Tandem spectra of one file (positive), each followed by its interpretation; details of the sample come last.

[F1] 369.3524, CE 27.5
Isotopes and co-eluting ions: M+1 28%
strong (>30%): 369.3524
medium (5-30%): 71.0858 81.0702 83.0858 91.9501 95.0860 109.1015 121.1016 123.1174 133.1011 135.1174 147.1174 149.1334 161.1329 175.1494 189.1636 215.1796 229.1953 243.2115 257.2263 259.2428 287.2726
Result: Composition C27H45+; not identified further. (p = 1.00). RT 1454 s.
Peak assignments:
369.3524: C27H45+ (precursor)
287.2726: C21H35+ (loss of C6H10)
259.2428: C19H31+
257.2263: C19H29+
243.2115: C18H27+
229.1953: C17H25+
215.1796: C16H23+
189.1636: C14H21+
175.1494: C13H19+
161.1329: C12H17+
149.1334: C11H17+
147.1174: C11H15+
135.1174: C10H15+
133.1011: C10H13+
123.1174: C9H15+
121.1016: C9H13+
109.1015: C8H13+
95.0860: C7H11+
83.0858: C6H11+
81.0702: C6H9+
71.0858: C5H11+

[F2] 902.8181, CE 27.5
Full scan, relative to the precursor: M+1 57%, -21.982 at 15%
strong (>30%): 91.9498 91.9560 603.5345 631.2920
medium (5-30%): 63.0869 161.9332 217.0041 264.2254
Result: Lipid: TG 54:3 (C57H104O6, [M+NH4]+). RT 1712 s.
Peak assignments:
603.5345: C39H71O4+

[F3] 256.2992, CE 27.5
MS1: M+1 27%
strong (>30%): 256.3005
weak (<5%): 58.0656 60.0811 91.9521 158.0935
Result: Composition C17H38N+; not identified further. (p = 0.93). RT 1944 s.
Peak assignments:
256.3005: C17H38N+ (precursor)
60.0811: C3H10N+
58.0656: C3H8N+
Chance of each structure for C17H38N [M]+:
Trimethyltetradecylammonium, CCCCCCCCCCCCCC[N+](C)(C)C 48%
none of these 52%

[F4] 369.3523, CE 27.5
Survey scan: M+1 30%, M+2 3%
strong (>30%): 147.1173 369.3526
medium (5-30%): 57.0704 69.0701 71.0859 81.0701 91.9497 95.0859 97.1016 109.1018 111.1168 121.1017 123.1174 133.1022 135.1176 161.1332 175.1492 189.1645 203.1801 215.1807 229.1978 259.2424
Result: Composition C27H45+; not identified further. Likely class: Steroids and steroid derivatives. (p = 1.00). RT 1476 s.
Peak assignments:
369.3526: C27H45+ (precursor)
259.2424: C19H31+
229.1978: C17H25+
215.1807: C16H23+
203.1801: C15H23+
189.1645: C14H21+
175.1492: C13H19+
161.1332: C12H17+
147.1173: C11H15+
135.1176: C10H15+
133.1022: C10H13+
123.1174: C9H15+
121.1017: C9H13+
111.1168: C8H15+
109.1018: C8H13+
97.1016: C7H13+
95.0859: C7H11+
81.0701: C6H9+
71.0859: C5H11+
69.0701: C5H9+
57.0704: C4H9+

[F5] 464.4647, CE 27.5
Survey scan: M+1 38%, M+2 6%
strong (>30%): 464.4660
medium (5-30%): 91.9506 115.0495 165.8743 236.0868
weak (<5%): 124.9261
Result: Not annotated. RT 1900 s.

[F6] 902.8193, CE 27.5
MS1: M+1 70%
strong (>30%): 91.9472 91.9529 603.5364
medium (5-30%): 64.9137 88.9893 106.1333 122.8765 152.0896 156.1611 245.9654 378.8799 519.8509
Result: [M+NH4]+ of TG 54:3, C57H104O6 (rule-based lipid annotation). RT 1478 s.
Peak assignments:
603.5364: C39H71O4+

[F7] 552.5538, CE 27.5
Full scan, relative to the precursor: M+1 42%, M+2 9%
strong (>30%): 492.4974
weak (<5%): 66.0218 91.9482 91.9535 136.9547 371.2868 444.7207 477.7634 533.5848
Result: No confident match or formula. RT 1824 s.

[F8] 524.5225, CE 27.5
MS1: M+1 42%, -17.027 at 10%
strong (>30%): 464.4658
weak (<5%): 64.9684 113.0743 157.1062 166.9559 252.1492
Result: No annotation. RT 1803 s.

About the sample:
Species: Mus musculus
MS platform: Thermo Q Exactive Orbitrap
Treatment: dimethyl fumarate
Material: blood plasma
Medium: control diet
Run details: diet: ctrl; sample source: Plasma
Title: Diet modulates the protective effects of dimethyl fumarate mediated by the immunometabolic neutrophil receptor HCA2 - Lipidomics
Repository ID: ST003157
